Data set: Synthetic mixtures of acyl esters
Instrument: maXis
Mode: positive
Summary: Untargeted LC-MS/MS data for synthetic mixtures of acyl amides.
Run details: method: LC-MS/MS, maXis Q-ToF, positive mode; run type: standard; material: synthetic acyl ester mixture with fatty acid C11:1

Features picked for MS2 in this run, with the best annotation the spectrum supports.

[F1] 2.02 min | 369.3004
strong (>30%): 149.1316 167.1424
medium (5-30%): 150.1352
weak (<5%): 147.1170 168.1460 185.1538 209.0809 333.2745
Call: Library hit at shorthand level: *OC(CCCCCCCC)CC(=O)O with * = one 11:1 acyl chain | C22H40O4 | [M+H]+.
Fragment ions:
- 147.1170: C11H15+
- 149.1316: C11H17+
- 167.1424: C11H19O+
- 185.1538: C11H21O2+ loss of C11H20O2

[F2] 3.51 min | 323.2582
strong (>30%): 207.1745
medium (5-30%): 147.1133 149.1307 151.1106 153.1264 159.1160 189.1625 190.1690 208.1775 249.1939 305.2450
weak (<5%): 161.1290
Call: Ion formula C20H35O3+; adduct and structure open.
Fragment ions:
- 151.1106: C10H15O+ loss of C10H20O2
- 153.1264: C10H17O+ loss of C10H18O2
- 159.1160: C12H15+ loss of C8H20O3
- 189.1625: C14H21+ loss of C6H14O3
- 207.1745: C14H23O+ loss of C6H12O2

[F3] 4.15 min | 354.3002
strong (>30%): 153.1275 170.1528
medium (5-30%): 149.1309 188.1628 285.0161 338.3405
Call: C21H40NO3+; most likely C21H39NO3 as [M+H]+. No structure assigned.
Fragment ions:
- 153.1275: C10H17O+
- 170.1528: C10H20NO+ loss of C11H20O2

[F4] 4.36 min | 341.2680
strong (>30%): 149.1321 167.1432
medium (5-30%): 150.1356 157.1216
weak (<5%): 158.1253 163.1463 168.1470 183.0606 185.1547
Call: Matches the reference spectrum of *OC(CCCCCC)CC(=O)O with * = one 11:1 acyl chain: C20H36O4, ion [M+H]+. Double-bond position and branching are not determined.
Fragment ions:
- 149.1321: C11H17+ loss of C9H20O4
- 157.1216: C9H17O2+ loss of C11H20O2
- 167.1432: C11H19O+ loss of C9H18O3

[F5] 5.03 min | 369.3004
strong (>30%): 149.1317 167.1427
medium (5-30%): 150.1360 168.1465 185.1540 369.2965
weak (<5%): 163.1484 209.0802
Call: [M+H]+ of *OC(CCCCCCCC)CC(=O)O with * = one 11:1 acyl chain, C22H40O4; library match, given at the level the spectrum supports.
Fragment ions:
- 149.1317: C11H17+
- 167.1427: C11H19O+
- 185.1540: C11H21O2+ loss of C11H20O2
- 369.2965: precursor

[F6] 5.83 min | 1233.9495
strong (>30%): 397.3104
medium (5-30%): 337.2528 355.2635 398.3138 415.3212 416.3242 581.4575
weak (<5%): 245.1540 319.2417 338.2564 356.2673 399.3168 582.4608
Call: Ion formula C76H129O12+; adduct and structure open. Class: Steroids and steroid derivatives. Another ion of the same compound would help confirm this.
Fragment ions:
- 337.2528: C24H33O+
- 397.3104: C27H41O2+

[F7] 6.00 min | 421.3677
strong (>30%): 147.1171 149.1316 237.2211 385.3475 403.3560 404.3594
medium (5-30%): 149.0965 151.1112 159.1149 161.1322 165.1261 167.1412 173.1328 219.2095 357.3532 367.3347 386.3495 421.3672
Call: Ion formula C27H49O3+; adduct and structure open.
Chance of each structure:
- Cholestane-3,5,6-triol, CC(C)CCCC(C)C1CCC2C3CC(O)C4(O)CC(O)CCC4(C)C3CCC12C as [M+H]+ (0.28)
- 3-undec-10-enoyloxyhexadecanoic acid, C=CCCCCCCCCC(=O)OC(CCCCCCCCCCCCC)CC(=O)O as [M+H-H2O]+ (0.06)
- not listed (0.66)
Fragment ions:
- 147.1171: C11H15+
- 149.0965: C10H13O+
- 149.1316: C11H17+
- 151.1112: C10H15O+
- 161.1322: C12H17+
- 165.1261: C11H17O+
- 173.1328: C13H17+
- 219.2095: C16H27+
- 237.2211: C16H29O+ loss of C11H20O2
- 367.3347: C27H43+ loss of 3 H2O
- 403.3560: C27H47O2+ loss of H2O
- 421.3672: precursor

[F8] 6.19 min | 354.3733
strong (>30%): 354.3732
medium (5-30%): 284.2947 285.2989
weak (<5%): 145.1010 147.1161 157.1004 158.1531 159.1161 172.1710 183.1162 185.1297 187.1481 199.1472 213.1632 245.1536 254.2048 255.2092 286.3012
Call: C23H48NO+; most likely C23H47NO as [M+H]+. No structure assigned. Class: Fatty Acyls.
Chance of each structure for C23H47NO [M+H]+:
- amylamine-C18:0, CCCCCCCCCCCCCCCCCC(=O)NCCCCC (0.05)
- CCCCCNC(=O)CCCCCCCCCCCCCCC(C)C (in silico) (0.04)
- N-(3-methylbutyl)octadecanamide, CCCCCCCCCCCCCCCCCC(=O)NCCC(C)C (0.04)
- CCCCCCCCCCCCCCCCCC(=O)NCC(C)CC (in silico) (0.03)
- not listed (0.84)
Fragment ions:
- 158.1531: C9H20NO+ loss of C14H28
- 284.2947: C18H38NO+ loss of C5H10
- 354.3732: precursor

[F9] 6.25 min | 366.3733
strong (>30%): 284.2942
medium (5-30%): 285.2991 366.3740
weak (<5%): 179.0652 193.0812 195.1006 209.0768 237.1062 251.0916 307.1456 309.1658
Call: Ion formula C24H48NO+; adduct and structure open.
Fragment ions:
- 284.2942: C18H38NO+ loss of C6H10
- 366.3740: precursor

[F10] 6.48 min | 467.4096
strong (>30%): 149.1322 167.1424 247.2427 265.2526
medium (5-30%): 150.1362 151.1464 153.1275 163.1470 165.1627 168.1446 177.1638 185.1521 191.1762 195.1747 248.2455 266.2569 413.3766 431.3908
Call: [M+H]+ of C29H54O4: 3-hydroxy undecanoic acid-C18:1, CCCCCCCCC=CCCCCCCCC(=O)OC(CCCCCCCC)CC(=O)O, or an isomer much like it. Class: Fatty Acyls.
Chance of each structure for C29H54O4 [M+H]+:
- 3-hydroxy undecanoic acid-C18:1, CCCCCCCCC=CCCCCCCCC(=O)OC(CCCCCCCC)CC(=O)O (0.19)
- 7-[(Z)-octadec-9-enoyl]oxyundecanoic acid, CCCCCCCCC=CCCCCCCCC(=O)OC(CCCC)CCCCCC(=O)O (0.06)
- CCCCCCCCC=CCCCCCCCC(=O)OC(CCCCCC)CCCC(=O)O (in silico) (0.03)
- not listed (0.72)
Fragment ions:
- 149.1322: C11H17+
- 153.1275: C10H17O+
- 163.1470: C12H19+
- 165.1627: C12H21+
- 167.1424: C11H19O+
- 177.1638: C13H21+
- 195.1747: C13H23O+
- 265.2526: C18H33O+
- 413.3766: C29H49O+ loss of 3 H2O

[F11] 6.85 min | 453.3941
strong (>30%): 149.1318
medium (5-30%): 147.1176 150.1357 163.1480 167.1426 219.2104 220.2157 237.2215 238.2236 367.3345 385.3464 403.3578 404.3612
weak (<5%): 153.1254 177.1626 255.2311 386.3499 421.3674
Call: C28H53O4+; most likely C28H52O4 as [M+H]+. No structure assigned. Class: Fatty Acyls.
Chance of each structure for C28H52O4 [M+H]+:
- C=CCCCCCCCCC(=O)OC(CCCCCCCCCCCCCC)CC(=O)O (0.30)
- C=CCCCCCCCCCC(=O)OC(CCCCCCCCCCCCC)CC(=O)O (in silico) (0.06)
- C=CCCCCCCCCCC(=O)OC(CCCCCCCCCCCCCC)C(=O)O (in silico) (0.03)
- not listed (0.61)
Fragment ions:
- 149.1318: C11H17+
- 163.1480: C12H19+
- 167.1426: C11H19O+
- 177.1626: C13H21+
- 219.2104: C16H27+
- 237.2215: C16H29O+
- 255.2311: C16H31O2+ loss of C12H22O2
- 367.3345: C27H43+ loss of CH10O4
- 385.3464: C27H45O+ loss of CH8O3
- 421.3674: C27H49O3+ loss of CH4O

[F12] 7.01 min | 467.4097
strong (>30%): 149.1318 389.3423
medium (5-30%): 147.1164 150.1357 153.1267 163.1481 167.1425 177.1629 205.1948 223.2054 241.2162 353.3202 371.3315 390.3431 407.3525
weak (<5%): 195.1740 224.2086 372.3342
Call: C29H55O4+; most likely C29H54O4 as [M+H]+. No structure assigned. Class: Fatty Acyls.
Chance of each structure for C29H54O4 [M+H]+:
- 3-[(Z)-pentadec-10-enoyl]oxytetradecanoic acid, CCCCC=CCCCCCCCCC(=O)OC(CCCCCCCCCCC)CC(=O)O (0.08)
- C=CCCCCCCCCC(=O)OC(CCCCCCCCCCCCCCCC)C(=O)O (in silico) (0.05)
- 3-tridec-12-enoyloxyhexadecanoic acid, C=CCCCCCCCCCCC(=O)OC(CCCCCCCCCCCCC)CC(=O)O (0.05)
- 3-[(Z)-tetradec-9-enoyl]oxypentadecanoic acid, CCCCC=CCCCCCCCC(=O)OC(CCCCCCCCCCCC)CC(=O)O (0.05)
- C=CCCCCCCCCC(=O)OC(CCCCCCCCCCCCCCC)CC(=O)O (in silico) (0.03)
- not listed (0.74)
Fragment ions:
- 147.1164: C11H15+
- 149.1318: C11H17+
- 153.1267: C10H17O+
- 163.1481: C12H19+
- 167.1425: C11H19O+
- 177.1629: C13H21+
- 195.1740: C13H23O+
- 205.1948: C15H25+
- 223.2054: C15H27O+
- 241.2162: C15H29O2+
- 353.3202: C26H41+ loss of C3H14O4
